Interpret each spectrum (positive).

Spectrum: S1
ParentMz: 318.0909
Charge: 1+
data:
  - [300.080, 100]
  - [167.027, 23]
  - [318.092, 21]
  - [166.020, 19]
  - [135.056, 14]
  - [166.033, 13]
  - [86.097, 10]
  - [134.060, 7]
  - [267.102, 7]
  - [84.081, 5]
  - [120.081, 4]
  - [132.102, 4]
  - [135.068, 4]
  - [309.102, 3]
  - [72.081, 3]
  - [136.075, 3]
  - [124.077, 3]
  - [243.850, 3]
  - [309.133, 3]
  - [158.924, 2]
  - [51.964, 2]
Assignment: Ion C15H16N3O3S+, likely [M+H]+ of C15H15N3O3S; structure open. Class: Benzimidazoles. RT = 58 s.
Peak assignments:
- 84.081: C5H10N+
- 120.081: C8H10N+
- 134.060: C8H8NO+
- 135.056: C7H7N2O+
- 166.020: C7H6N2OS+•
- 166.033: C8H8NOS+
- 167.027: C7H7N2OS+
- 300.080: C15H14N3O2S+ (H2O lost)
- 318.092: C15H16N3O3S+ precursor
Candidates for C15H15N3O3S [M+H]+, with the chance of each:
- 0.10 Cc1c(CSc2nc3ccc(O)cc3[nH]2)[nH]cc(CO)c1=O (in silico)
- 0.90 not listed

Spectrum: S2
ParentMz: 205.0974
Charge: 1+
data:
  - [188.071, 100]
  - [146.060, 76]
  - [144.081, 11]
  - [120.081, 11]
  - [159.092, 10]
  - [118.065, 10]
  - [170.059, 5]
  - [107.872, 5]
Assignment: Neutral formula C11H12N2O2 ([M+H]+); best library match Tryptophan, SMILES NC(Cc1c[nH]c2ccccc12)C(=O)O. Ambiguous: O=C(O)CNCc1c[nH]c2ccccc12 fits too. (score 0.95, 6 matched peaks). RT = 62 s.
Peak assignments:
- 118.065: C8H8N+ (C3H5NO2 lost)
- 144.081: C10H10N+ (CH3NO2 lost)
- 146.060: C9H8NO+ (C2H5NO lost)
- 159.092: C10H11N2+ (CH2O2 lost)
- 188.071: C11H10NO2+ (NH3 lost)

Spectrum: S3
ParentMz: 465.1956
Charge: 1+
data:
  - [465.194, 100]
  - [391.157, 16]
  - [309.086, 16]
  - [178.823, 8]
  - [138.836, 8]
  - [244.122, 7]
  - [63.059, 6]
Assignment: Not annotated. RT = 78 s

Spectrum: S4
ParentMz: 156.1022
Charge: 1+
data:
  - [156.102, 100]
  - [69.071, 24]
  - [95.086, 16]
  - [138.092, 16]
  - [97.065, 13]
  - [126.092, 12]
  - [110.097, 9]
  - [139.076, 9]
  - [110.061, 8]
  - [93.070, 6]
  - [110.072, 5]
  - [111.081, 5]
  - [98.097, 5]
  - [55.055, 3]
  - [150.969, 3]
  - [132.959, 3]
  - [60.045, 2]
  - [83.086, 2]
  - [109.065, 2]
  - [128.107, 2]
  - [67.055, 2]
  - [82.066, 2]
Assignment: The ion is C8H14NO2+. RT = 83 s.
Peak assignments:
- 55.055: C4H7+
- 60.045: C2H6NO+ (C6H8O lost)
- 67.055: C5H7+ (C3H7NO2 lost)
- 69.071: C5H9+ (C3H5NO2 lost)
- 82.066: C5H8N+ (C3H6O2 lost)
- 83.086: C6H11+ (C2H3NO2 lost)
- 93.070: C7H9+ (CH5NO2 lost)
- 95.086: C7H11+ (CH3NO2 lost)
- 97.065: C6H9O+ (C2H5NO lost)
- 98.097: C6H12N+ (C2H2O2 lost)
- 109.065: C7H9O+ (CH5NO lost)
- 110.061: C6H8NO+ (C2H6O lost)
- 110.097: C7H12N+ (CH2O2 lost)
- 111.081: C7H11O+ (CH3NO lost)
- 126.092: C7H12NO+ (CH2O lost)
- 128.107: C7H14NO+ (CO lost)
- 138.092: C8H12NO+ (H2O lost)
- 139.076: C8H11O2+ (NH3 lost)
- 156.102: C8H14NO2+ precursor

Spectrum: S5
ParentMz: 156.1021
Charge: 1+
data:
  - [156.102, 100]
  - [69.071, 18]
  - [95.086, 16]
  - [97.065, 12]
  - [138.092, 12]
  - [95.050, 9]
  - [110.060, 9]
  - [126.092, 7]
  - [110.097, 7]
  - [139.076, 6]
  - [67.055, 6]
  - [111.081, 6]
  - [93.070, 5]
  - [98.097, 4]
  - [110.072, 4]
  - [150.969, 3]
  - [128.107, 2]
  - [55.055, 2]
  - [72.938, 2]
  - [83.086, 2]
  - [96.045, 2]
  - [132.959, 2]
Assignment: The ion is C8H14NO2+. RT = 100 s.
Peak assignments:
- 55.055: C4H7+
- 67.055: C5H7+ (C3H7NO2 lost)
- 69.071: C5H9+ (C3H5NO2 lost)
- 83.086: C6H11+ (C2H3NO2 lost)
- 93.070: C7H9+ (CH5NO2 lost)
- 95.050: C6H7O+ (C2H7NO lost)
- 95.086: C7H11+ (CH3NO2 lost)
- 96.045: C5H6NO+ (C3H8O lost)
- 97.065: C6H9O+ (C2H5NO lost)
- 98.097: C6H12N+ (C2H2O2 lost)
- 110.060: C6H8NO+ (C2H6O lost)
- 110.097: C7H12N+ (CH2O2 lost)
- 111.081: C7H11O+ (CH3NO lost)
- 126.092: C7H12NO+ (CH2O lost)
- 128.107: C7H14NO+ (CO lost)
- 138.092: C8H12NO+ (H2O lost)
- 139.076: C8H11O2+ (NH3 lost)
- 156.102: C8H14NO2+ precursor

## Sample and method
Source: Homo sapiens
MS platform: Q Exactive
This injection: material: feces; time: visit T3; treatment: anti-inflammatory diet; method: C18 reverse phase, ESI positive, Q Exactive; extract: methanol-water (1:1); clinical group: rheumatoid arthritis
Project: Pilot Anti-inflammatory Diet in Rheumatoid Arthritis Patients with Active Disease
